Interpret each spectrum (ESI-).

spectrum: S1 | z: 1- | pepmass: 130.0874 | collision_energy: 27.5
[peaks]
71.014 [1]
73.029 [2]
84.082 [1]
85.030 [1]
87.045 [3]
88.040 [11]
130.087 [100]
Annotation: Composition C6H12NO2-; not identified further. Likely class: Carboxylic acids and derivatives. Estimated probability 1.00.

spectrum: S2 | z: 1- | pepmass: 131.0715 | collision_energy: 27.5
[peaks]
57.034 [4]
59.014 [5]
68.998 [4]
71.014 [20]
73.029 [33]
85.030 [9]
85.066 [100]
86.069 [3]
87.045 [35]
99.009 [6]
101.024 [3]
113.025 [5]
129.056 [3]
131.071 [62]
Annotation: Composition C6H11O3-; not identified further. Estimated probability 1.00.

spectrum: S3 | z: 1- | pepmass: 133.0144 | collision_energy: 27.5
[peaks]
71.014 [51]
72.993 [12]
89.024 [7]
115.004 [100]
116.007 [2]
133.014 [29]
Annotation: [M-H]-, C4H6O5, O=C(O)CC(O)C(=O)O, Malic acid [level 2] No standard was run, so an isomer is possible. Class: Organic acids and derivatives > Hydroxy acids and derivatives.

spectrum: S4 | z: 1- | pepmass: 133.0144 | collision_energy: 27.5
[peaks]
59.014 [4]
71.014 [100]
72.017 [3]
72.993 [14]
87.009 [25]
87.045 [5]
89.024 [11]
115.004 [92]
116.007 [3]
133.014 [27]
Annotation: Level 2: Malic acid | C4H6O5 | [M-H]- | O=C(O)CC(O)C(=O)O. Compound class: Hydroxy acids and derivatives.

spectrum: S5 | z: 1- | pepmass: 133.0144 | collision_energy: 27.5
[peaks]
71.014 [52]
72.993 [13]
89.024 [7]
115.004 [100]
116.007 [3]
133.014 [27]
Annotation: Peaks explained: 115.004 C4H3O4-, 71.014 C3H3O2-. Composition C4H5O5-; not identified further. Likely class: Hydroxy acids and derivatives. Estimated probability 1.00.

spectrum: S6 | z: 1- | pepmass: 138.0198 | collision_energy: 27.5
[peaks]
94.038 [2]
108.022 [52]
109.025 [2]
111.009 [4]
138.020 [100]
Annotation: Formula C6H5NO3 ([M-H]-), rings plus double bonds: 5. No structure assigned.

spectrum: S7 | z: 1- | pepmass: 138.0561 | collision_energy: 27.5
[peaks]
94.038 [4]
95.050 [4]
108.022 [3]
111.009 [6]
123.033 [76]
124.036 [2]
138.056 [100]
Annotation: Composition C7H8NO2-; not identified further. Estimated probability 1.00.

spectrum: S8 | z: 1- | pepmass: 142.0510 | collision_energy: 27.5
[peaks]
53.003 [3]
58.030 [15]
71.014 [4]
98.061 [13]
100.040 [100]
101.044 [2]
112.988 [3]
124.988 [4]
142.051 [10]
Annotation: Composition C6H8NO3-; not identified further. Estimated probability 1.00.

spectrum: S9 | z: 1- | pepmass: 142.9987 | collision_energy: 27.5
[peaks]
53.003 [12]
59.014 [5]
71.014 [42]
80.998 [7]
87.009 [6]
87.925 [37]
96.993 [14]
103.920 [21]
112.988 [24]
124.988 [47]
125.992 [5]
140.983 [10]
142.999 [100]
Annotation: Fragment formulas: 112.988 C4HO4-, 96.993 C4HO3-, 87.009 C3H3O3-, 80.998 C4HO2-, 71.014 C3H3O2-, 53.003 C3HO-. Composition C5H3O5-; not identified further. Estimated probability 1.00.

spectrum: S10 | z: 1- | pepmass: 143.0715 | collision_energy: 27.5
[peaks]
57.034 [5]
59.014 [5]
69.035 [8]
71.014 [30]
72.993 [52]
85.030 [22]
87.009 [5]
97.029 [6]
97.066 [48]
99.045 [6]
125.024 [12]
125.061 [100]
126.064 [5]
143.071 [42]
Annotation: Composition C7H11O3-; not identified further. Estimated probability 1.00.

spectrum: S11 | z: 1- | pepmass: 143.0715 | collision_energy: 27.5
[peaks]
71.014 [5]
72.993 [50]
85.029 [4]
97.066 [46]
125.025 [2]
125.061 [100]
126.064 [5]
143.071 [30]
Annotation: Composition C7H11O3-; not identified further. Estimated probability 1.00.

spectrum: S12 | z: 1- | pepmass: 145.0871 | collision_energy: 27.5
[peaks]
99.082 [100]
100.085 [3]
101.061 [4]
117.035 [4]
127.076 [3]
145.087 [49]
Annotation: Composition C7H13O3-; not identified further. Estimated probability 1.00.

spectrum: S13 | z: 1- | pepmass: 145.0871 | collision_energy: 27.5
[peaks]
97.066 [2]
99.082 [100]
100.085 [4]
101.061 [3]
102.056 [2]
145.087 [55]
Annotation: Composition C7H13O3-; not identified further. Estimated probability 1.00.

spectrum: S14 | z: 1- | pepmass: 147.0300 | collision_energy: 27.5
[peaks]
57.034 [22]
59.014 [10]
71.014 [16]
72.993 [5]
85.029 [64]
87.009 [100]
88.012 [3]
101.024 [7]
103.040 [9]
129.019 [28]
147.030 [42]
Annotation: Losses: H2O (water) to 129.019, C2H4O2 (acetic acid) to 87.009. C5H8O5, seen as [M-H]-. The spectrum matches Citramalic acid, CC(O)(CC(=O)O)C(=O)O (MSI level 2). Compound class: Lipids and lipid-like molecules > Fatty Acyls.

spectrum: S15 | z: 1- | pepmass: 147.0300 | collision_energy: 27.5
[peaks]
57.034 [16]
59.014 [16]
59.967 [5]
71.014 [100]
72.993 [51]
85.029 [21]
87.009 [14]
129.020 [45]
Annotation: Fragments: 72.993 C2HO3-, 71.014 C3H3O2-. Composition C5H7O5-; not identified further. Estimated probability 1.00.

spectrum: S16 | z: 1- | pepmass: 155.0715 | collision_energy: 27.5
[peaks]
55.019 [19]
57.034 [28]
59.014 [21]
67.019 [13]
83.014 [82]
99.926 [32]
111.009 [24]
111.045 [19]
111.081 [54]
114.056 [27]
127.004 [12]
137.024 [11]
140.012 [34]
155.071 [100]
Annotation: Composition C8H11O3-; not identified further. Estimated probability 1.00.

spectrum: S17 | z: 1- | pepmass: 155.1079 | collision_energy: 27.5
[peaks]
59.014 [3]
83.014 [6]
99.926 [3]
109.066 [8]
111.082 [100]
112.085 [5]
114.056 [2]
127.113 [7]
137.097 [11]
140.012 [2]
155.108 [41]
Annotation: Fragment formulas: 137.097 C9H13O-, 127.113 C8H15O-, 111.082 C7H11O-, 109.066 C7H9O-, 83.014 C4H3O2-. C9H15O2-; most likely C9H16O2 as [M-H]-. No structure assigned. Estimated probability 0.98.
Ranked candidates for C9H16O2 [M-H]-: 21% 3-hydroxynon-3-en-2-one, CCCCCC=C(O)C(C)=O; 79% other

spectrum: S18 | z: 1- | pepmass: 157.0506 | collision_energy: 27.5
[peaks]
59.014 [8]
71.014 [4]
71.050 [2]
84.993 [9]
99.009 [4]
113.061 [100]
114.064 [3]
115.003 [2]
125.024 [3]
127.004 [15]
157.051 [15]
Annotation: Fragment formulas: 127.004 C5H3O4-, 113.061 C6H9O2-, 84.993 C3HO3-. C7H9O4-; most likely C7H10O4 as [M-H]-. No structure assigned. Estimated probability 0.96.
Ranked candidates for C7H10O4 [M-H]-: 8% 2-ethylpent-2-enedioic acid, CCC(=CCC(=O)O)C(=O)O; 6% hept-2-enedioic acid, O=C(O)C=CCCCC(=O)O; 86% other

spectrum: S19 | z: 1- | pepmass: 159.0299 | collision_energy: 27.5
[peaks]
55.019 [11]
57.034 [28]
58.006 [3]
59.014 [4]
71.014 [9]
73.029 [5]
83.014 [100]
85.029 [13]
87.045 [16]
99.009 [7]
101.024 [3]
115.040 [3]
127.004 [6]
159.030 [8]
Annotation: C6H7O5-; most likely C6H8O5 as [M-H]-. No structure assigned. Estimated probability 0.97.

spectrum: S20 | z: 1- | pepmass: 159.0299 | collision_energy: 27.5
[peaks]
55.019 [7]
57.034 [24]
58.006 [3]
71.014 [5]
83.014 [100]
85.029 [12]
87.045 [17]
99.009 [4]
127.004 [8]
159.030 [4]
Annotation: Fragments: 83.014 C4H3O2-, 57.034 C3H5O-. C6H7O5-; most likely C6H8O5 as [M-H]-. No structure assigned. Estimated probability 0.98.

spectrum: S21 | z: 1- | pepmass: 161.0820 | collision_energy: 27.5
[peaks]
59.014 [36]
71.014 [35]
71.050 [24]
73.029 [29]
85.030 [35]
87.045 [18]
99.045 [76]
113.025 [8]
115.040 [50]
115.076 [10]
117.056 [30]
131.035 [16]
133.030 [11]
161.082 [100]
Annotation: Composition C7H13O4-; not identified further. Estimated probability 0.98.

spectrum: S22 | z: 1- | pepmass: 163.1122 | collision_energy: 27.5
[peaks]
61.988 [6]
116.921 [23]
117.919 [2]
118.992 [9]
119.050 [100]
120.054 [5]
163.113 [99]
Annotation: C11H15O-; most likely C11H16O as [M-H]-. No structure assigned. Estimated probability 0.90.
Ranked candidates for C11H16O [M-H]-: 16% 2-(1-Methylbutyl)phenol, CCCC(C)c1ccccc1O; 84% other

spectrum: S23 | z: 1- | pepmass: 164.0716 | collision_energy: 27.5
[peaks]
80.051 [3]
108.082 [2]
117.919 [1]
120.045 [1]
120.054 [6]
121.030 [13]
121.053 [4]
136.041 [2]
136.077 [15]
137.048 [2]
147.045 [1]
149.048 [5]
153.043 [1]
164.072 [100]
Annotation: Fragments: 136.077 C8H10NO-, 121.030 C7H5O2-, 80.051 C5H6N-. C9H10NO2-; most likely C9H11NO2 as [M-H]-. No structure assigned. Estimated probability 0.98.

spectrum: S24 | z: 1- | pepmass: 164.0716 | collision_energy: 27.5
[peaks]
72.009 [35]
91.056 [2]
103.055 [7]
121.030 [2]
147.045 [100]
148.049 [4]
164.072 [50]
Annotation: Fragment formulas: 147.045 C9H7O2-, 72.009 C2H2NO2-. Phenylalanine, NC(Cc1ccccc1)C(=O)O; C9H11NO2, [M-H]-. No standard was run. Likely class: Carboxylic acids and derivatives. Estimated probability 0.97.
Ranked candidates for C9H11NO2 [M-H]-: 97% Phenylalanine, NC(Cc1ccccc1)C(=O)O; 3% other

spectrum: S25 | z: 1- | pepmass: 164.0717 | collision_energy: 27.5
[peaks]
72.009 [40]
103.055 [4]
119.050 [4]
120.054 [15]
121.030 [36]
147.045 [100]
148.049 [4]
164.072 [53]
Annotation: Level 2: Phenylalanine | C9H11NO2 | [M-H]- | NC(Cc1ccccc1)C(=O)O. Compound class: Organic acids and derivatives > Carboxylic acids and derivatives.

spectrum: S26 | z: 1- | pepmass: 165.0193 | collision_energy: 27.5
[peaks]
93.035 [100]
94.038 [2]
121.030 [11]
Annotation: C8H5O4-; most likely C8H6O4 as [M-H]-. No structure assigned. Estimated probability 0.97.
Ranked candidates for C8H6O4 [M-H]-: 27% 4-Hydroxyphenylglyoxylic acid, O=C(O)C(=O)c1ccc(O)cc1; 73% other

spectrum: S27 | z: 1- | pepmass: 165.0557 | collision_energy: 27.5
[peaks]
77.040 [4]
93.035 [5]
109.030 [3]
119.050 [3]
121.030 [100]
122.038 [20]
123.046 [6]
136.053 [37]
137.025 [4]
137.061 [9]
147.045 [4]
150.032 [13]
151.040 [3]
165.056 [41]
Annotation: Assigned ions: 137.061 C8H9O2-, 123.046 C7H7O2-, 121.030 C7H5O2-, 93.035 C6H5O-. Composition C9H9O3-; not identified further. Estimated probability 1.00.

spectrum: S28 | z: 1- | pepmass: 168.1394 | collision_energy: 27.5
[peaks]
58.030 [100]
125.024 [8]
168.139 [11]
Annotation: C10H18NO-; most likely C10H19NO as [M-H]-. No structure assigned. Estimated probability 0.98.

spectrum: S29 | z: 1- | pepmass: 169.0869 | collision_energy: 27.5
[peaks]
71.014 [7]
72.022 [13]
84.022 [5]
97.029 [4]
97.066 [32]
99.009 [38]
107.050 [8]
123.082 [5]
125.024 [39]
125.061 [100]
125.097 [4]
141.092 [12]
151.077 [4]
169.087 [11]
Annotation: Composition C9H13O3-; not identified further. Estimated probability 1.00.

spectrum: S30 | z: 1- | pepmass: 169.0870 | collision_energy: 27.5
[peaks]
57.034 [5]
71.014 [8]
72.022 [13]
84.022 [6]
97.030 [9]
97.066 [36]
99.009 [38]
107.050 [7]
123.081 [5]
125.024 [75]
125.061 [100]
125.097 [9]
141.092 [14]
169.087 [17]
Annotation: Composition C9H13O3-; not identified further. Estimated probability 1.00.

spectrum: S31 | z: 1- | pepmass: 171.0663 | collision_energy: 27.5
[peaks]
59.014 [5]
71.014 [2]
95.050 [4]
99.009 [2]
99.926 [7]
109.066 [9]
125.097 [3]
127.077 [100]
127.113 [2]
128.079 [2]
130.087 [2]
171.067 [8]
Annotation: Assigned ions: 127.077 C7H11O2-, 109.066 C7H9O-, 59.014 C2H3O2-. C8H11O4-; most likely C8H12O4 as [M-H]-. No structure assigned. Estimated probability 0.87.
Ranked candidates for C8H12O4 [M-H]-: 10% 1,2-Cyclohexanedicarboxylic acid, O=C(O)C1CCCCC1C(=O)O; 90% other

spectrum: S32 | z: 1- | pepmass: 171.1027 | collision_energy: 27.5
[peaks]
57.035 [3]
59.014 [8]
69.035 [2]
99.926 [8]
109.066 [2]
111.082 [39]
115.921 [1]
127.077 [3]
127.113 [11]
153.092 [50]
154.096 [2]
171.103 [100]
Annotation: Composition C9H15O3-; not identified further. Estimated probability 1.00.

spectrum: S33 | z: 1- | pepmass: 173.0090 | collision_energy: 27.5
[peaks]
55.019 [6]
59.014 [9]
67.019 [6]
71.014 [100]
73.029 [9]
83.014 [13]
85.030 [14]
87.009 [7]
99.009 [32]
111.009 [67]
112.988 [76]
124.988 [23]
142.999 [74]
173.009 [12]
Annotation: Peaks explained: 112.988 C4HO4-, 71.014 C3H3O2-. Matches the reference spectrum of Dehydroascorbic acid. Formula C6H6O6, ion [M-H]-, structure O=C1OC(C(O)CO)C(=O)C1=O. Class: Organoheterocyclic compounds > Lactones.

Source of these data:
Organism listed for the study: Begonia cucullata
Instrument: Q Exactive
Data set: Reference metabolome of Begonia cucullata, several tissues, redundant spectra removed
